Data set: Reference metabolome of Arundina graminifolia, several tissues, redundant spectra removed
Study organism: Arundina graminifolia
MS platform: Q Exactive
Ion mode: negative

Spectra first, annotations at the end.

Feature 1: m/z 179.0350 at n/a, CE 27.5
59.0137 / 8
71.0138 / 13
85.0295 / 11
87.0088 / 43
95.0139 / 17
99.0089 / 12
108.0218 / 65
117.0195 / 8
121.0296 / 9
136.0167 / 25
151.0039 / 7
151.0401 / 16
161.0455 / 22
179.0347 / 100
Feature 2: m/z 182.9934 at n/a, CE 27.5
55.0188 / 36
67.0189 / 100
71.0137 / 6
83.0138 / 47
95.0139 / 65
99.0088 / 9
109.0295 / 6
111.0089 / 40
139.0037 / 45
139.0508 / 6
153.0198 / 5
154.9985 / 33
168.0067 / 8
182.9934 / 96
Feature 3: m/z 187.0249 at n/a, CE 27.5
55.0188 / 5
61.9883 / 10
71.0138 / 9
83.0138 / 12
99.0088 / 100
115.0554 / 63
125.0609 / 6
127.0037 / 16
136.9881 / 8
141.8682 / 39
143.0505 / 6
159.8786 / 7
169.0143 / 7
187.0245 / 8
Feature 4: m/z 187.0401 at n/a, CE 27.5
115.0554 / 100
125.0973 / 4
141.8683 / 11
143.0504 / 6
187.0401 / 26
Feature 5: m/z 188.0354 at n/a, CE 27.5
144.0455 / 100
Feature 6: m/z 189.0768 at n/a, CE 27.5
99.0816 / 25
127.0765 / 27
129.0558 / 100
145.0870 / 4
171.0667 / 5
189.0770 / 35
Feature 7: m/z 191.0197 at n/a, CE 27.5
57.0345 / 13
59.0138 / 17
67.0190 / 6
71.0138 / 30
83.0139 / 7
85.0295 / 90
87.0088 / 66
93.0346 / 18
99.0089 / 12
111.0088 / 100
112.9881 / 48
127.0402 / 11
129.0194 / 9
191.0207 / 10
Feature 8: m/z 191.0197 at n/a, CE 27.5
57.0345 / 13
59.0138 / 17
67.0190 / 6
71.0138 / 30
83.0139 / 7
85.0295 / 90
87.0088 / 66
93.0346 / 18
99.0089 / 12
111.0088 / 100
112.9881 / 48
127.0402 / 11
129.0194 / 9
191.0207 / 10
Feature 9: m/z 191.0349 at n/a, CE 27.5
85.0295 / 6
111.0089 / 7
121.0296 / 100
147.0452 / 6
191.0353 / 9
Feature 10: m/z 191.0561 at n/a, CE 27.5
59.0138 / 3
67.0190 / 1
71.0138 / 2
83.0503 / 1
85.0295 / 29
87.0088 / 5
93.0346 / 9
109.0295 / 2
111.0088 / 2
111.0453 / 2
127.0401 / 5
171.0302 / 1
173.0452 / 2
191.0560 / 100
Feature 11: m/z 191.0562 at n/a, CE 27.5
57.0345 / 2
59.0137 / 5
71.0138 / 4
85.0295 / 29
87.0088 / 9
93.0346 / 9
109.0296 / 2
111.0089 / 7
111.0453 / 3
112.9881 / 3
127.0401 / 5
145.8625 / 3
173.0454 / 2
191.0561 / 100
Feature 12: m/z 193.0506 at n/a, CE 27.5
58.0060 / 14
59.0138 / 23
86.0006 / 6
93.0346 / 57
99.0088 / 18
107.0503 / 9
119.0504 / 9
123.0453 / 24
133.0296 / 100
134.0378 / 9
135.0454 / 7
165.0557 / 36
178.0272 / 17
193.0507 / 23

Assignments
1 (179.0350): Main product ions: 151.0401 C8H7O3-, 121.0296 C7H5O2-, 99.0089 C4H3O3-, 95.0139 C5H3O2-, 87.0088 C3H3O3-, 71.0138 C3H3O2-. Ion C9H7O4-, likely [M-H]- of C9H8O4; structure open. Confidence 0.98.
2 (182.9934): Ion C7H3O6-, likely [M-H]- of C7H4O6; structure open. Confidence 0.93.
Structure candidates for C7H4O6 [M-H]-, most likely first: 3-(2,5-dioxofuran-3-yl)-2-oxopropanoic acid, O=C1C=C(CC(=O)C(=O)O)C(=O)O1, p=0.11; 2,7-dioxaspiro[4.4]nonane-1,3,6,8-tetrone, O=C1CC2(CC(=O)OC2=O)C(=O)O1, p=0.07; 7,7a-dihydro-3aH-furo[3,4-c]pyran-1,3,4,6-tetrone, O=C1CC2C(=O)OC(=O)C2C(=O)O1, p=0.03; something else, p=0.79
3 (187.0249): The ion is C7H7O6-. Confidence 1.00.
4 (187.0401): Ion C11H7O3-, likely [M-H]- of C11H8O3; structure open. Confidence 0.94.
Structure candidates for C11H8O3 [M-H]-, most likely first: 4-hydroxynaphthalene-1-carboxylic acid, O=C(O)c1ccc(O)c2ccccc12, p=0.14; 5-[(2-hydroxyphenyl)methylidene]furan-2-one, O=C1C=CC(=Cc2ccccc2O)O1, p=0.09; 5-[(3-hydroxyphenyl)methylidene]furan-2-one, O=C1C=CC(=Cc2cccc(O)c2)O1, p=0.05; something else, p=0.72
5 (188.0354): Ion C10H6NO3-, likely [M-H]- of C10H7NO3; structure open.
Structure candidates for C10H7NO3 [M-H]-, most likely first: Kynurenic acid, O=C(O)c1cc(=O)c2ccccc2[nH]1, p=0.36; 4-oxo-1H-quinoline-3-carboxylic acid, O=C(O)c1cnc2ccccc2c1O, p=0.04; something else, p=0.60
6 (189.0768): Peaks explained: 171.0667 C8H11O4-, 129.0558 C6H9O3-, 127.0765 C7H11O2-, 99.0816 C6H11O-. The ion is C8H13O5-. Confidence 1.00.
7 (191.0197): Assigned ions: 111.0088 C5H3O3-, 85.0295 C4H5O2-. Ion C6H7O7-, likely [M-H]- of C6H8O7; structure open. Confidence 0.99.
Structure candidates for C6H8O7 [M-H]-, most likely first: Citric acid, O=C(O)CC(O)(CC(=O)O)C(=O)O, p=0.21; galactaro-1,5-lactone, O=C1OC(C(=O)O)C(O)C(O)C1O, p=0.21; Glucaro-1,4-lactone, O=C1OC(C(O)C(=O)O)C(O)C1O, p=0.18; 2,3,4,5-tetrahydroxy-6-oxohex-2-enoic acid, O=CC(O)C(O)C(O)=C(O)C(=O)O, p=0.07; something else, p=0.33
8 (191.0197): Ion C6H7O7-, likely [M-H]- of C6H8O7; structure open.
Structure candidates for C6H8O7 [M-H]-, most likely first: Citric acid, O=C(O)CC(O)(CC(=O)O)C(=O)O, p=0.21; galactaro-1,5-lactone, O=C1OC(C(=O)O)C(O)C(O)C1O, p=0.21; Glucaro-1,4-lactone, O=C1OC(C(O)C(=O)O)C(O)C1O, p=0.18; 2,3,4,5-tetrahydroxy-6-oxohex-2-enoic acid, O=CC(O)C(O)C(O)=C(O)C(=O)O, p=0.07; something else, p=0.33
9 (191.0349): Ion C10H7O4-, likely [M-H]- of C10H8O4; structure open.
10 (191.0561): C7H12O6, seen as [M-H]-. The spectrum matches Quinic acid, O=C(O)C1(O)CC(O)C(O)C(O)C1 (MSI level 2). Class: Organic oxygen compounds > Organooxygen compounds.
11 (191.0562): Putatively Quinic acid (C7H12O6, [M-H]-): O=C(O)C1(O)CC(O)C(O)C(O)C1. Belongs to Organic oxygen compounds / Organooxygen compounds.
12 (193.0506): The ion is C10H9O4-.
